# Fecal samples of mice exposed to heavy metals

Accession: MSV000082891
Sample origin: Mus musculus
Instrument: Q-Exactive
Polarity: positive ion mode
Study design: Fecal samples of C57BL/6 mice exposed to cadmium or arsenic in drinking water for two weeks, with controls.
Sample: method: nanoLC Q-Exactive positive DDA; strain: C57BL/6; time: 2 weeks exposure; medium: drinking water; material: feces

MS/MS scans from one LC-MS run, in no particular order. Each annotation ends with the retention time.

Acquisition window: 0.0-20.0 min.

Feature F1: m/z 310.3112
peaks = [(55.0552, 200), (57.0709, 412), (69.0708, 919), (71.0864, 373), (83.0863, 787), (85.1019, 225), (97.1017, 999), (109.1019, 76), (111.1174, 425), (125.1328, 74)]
Ion formula C20H40NO+; adduct and structure open. tR 18.6 min.
Annotated peaks: m/z 55.0552 C4H7+; m/z 57.0709 C4H9+; m/z 69.0708 C5H9+; m/z 71.0864 C5H11+; m/z 83.0863 C6H11+; m/z 85.1019 C6H13+; m/z 97.1017 C7H13+; m/z 109.1019 C8H13+; m/z 111.1174 C8H15+; m/z 125.1328 C9H17+

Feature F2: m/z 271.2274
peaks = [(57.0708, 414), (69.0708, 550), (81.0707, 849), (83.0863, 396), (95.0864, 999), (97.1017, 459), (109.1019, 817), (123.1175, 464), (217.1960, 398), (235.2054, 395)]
Level 3: related to the [M+H]+ ion of 8-hydroxy-8-(3-octyloxiran-2-yl)octanoic acid, CCCCCCCCC1OC1C(O)CCCCCCC(=O)O, with -C2H4O (-44.0262 Da). So [M+H]+ of C16H30O3. Treat the relationship as a lead only. tR 18.4 min.
Annotated peaks: m/z 57.0708 C4H9+; m/z 69.0708 C5H9+; m/z 81.0707 C6H9+; m/z 83.0863 C6H11+; m/z 95.0864 C7H11+; m/z 97.1017 C7H13+; m/z 109.1019 C8H13+; m/z 123.1175 C9H15+; m/z 217.1960 C16H25+ (3 H2O lost)

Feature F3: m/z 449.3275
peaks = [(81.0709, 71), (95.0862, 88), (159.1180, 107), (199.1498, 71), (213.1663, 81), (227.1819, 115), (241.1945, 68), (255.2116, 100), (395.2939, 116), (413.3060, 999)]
Ion formula C27H45O5+; adduct and structure open. tR 18.3 min.
Annotated peaks: m/z 81.0709 C6H9+; m/z 95.0862 C7H11+; m/z 159.1180 C12H15+; m/z 199.1498 C15H19+; m/z 255.2116 C19H27+; m/z 413.3060 C27H41O3+ (2 H2O lost)

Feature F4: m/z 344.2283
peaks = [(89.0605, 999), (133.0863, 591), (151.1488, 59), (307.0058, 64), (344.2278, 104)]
Best structure, with high confidence: heptaethylene glycol, OCCOCCOCCOCCOCCOCCOCCO (C14H30O8, [M+NH4]+). tR 19.0 min.
Possible structures for C14H30O8 [M+NH4]+ (probability): heptaethylene glycol, OCCOCCOCCOCCOCCOCCOCCO, p=0.97; other, p=0.03
Annotated peaks: m/z 89.0605 C4H9O2+ (*CCOCCO); m/z 133.0863 C6H13O3+ (*CCOCCOCCO); m/z 151.1488 C11H19+; m/z 344.2278 C14H34NO8+ precursor

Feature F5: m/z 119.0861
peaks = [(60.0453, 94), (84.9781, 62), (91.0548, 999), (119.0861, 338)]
Ion formula C9H11+; adduct and structure open. tR 18.6 min.
Annotated peaks: m/z 91.0548 C7H7+ (C2H4 lost); m/z 119.0861 C9H11+ precursor

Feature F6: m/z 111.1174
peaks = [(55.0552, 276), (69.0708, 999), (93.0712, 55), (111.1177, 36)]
Ion formula C8H15+; adduct and structure open. May be an in-source fragment. tR 19.0 min.
Annotated peaks: m/z 55.0552 C4H7+ (C4H8 lost); m/z 69.0708 C5H9+ (C3H6 lost); m/z 111.1177 C8H15+ precursor

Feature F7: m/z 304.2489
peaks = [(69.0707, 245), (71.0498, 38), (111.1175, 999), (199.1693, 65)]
Ion formula C16H34NO4+; adduct and structure open. tR 18.9 min.
Annotated peaks: m/z 69.0707 C5H9+; m/z 111.1175 C8H15+; m/z 199.1693 C12H23O2+

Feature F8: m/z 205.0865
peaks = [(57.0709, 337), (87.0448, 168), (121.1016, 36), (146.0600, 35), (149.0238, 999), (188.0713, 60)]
Ion formula C12H13O3+; adduct and structure open. tR 18.3 min.
Annotated peaks: m/z 57.0709 C4H9+; m/z 87.0448 C4H7O2+; m/z 149.0238 C8H5O3+ (C4H8 lost)

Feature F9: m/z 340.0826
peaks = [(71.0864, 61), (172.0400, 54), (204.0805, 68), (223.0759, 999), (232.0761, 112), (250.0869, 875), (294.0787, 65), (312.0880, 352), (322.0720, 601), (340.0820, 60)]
C18H14NO6+; most likely C18H13NO6 as [M+H]+. No structure assigned. tR 18.3 min.
Possible structures for C18H13NO6 [M+H]+ (probability): O=C(O)c1ccc2c(c1)C(=O)N(C(Cc1ccccc1)C(=O)O)C2=O, p=0.19; 3,4-bis(4-hydroxyphenyl)-1H-pyrrole-2,5-dicarboxylic acid, O=C(O)c1[nH]c(C(=O)O)c(-c2ccc(O)cc2)c1-c1ccc(O)cc1, p=0.10; other, p=0.71
Annotated peaks: m/z 172.0400 C10H6NO2+; m/z 223.0759 C15H11O2+; m/z 232.0761 C16H10NO+; m/z 250.0869 C16H12NO2+ (C2H2O4 lost); m/z 294.0787 C17H12NO4+ (CH2O2 lost); m/z 312.0880 C17H14NO5+ (CO lost); m/z 322.0720 C18H12NO5+ (H2O lost); m/z 340.0820 C18H14NO6+ precursor

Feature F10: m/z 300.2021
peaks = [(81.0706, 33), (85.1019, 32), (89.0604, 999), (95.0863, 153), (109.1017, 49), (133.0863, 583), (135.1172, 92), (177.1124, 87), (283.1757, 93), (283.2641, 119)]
Best structure, with high confidence: Hexaethylene glycol, OCCOCCOCCOCCOCCOCCO (C12H26O7, [M+NH4]+). Class: Organooxygen compounds. tR 18.5 min.
Possible structures for C12H26O7 [M+NH4]+ (probability): Hexaethylene glycol, OCCOCCOCCOCCOCCOCCO, p=0.90; other, p=0.10
Annotated peaks: m/z 89.0604 C4H9O2+ (*CCOCCO); m/z 95.0863 C7H11+; m/z 109.1017 C8H13+; m/z 133.0863 C6H13O3+ (*CCOCCOCCO); m/z 135.1172 C10H15+; m/z 283.1757 C12H27O7+ (NH3 lost)

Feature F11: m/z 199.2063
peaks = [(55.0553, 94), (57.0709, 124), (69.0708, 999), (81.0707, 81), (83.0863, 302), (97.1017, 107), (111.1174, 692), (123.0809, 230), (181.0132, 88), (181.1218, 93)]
C13H27O+; most likely C13H26O as [M+H]+. No structure assigned. tR 18.6 min.
Annotated peaks: m/z 55.0553 C4H7+; m/z 57.0709 C4H9+; m/z 69.0708 C5H9+; m/z 81.0707 C6H9+; m/z 83.0863 C6H11+; m/z 97.1017 C7H13+; m/z 111.1174 C8H15+ (C5H12O lost)

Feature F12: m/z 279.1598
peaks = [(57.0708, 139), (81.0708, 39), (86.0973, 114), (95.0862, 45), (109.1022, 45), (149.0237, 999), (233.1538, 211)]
Best formula C16H22O4 as [M+H]+; not identified further. tR 19.0 min.
Annotated peaks: m/z 57.0708 C4H9+; m/z 95.0862 C7H11+; m/z 109.1022 C8H13+; m/z 149.0237 C8H5O3+; m/z 233.1538 C15H21O2+ (CH2O2 lost)

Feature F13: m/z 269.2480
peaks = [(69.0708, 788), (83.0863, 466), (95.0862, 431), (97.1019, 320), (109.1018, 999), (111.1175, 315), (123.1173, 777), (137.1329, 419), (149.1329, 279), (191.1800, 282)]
Level 3: related to FA 16:1, with +CH2 (+14.0157 Da). Ion C17H33O2+, neutral C17H32O2. Suggests one more CH2 (methylated form or homolog). The formula is firmer than the structure. tR 18.2 min.
Annotated peaks: m/z 69.0708 C5H9+; m/z 83.0863 C6H11+; m/z 95.0862 C7H11+; m/z 97.1019 C7H13+; m/z 109.1018 C8H13+; m/z 111.1175 C8H15+; m/z 123.1173 C9H15+; m/z 137.1329 C10H17+; m/z 191.1800 C14H23+ (C3H10O2 lost)

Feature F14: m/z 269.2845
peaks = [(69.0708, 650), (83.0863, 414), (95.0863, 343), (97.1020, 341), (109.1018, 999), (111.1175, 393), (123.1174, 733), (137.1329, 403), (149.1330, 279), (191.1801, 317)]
C18H37O+; most likely C18H36O as [M+H]+. No structure assigned. tR 18.2 min.
Annotated peaks: m/z 69.0708 C5H9+; m/z 83.0863 C6H11+; m/z 95.0863 C7H11+; m/z 97.1020 C7H13+; m/z 109.1018 C8H13+; m/z 111.1175 C8H15+; m/z 123.1174 C9H15+; m/z 137.1329 C10H17+
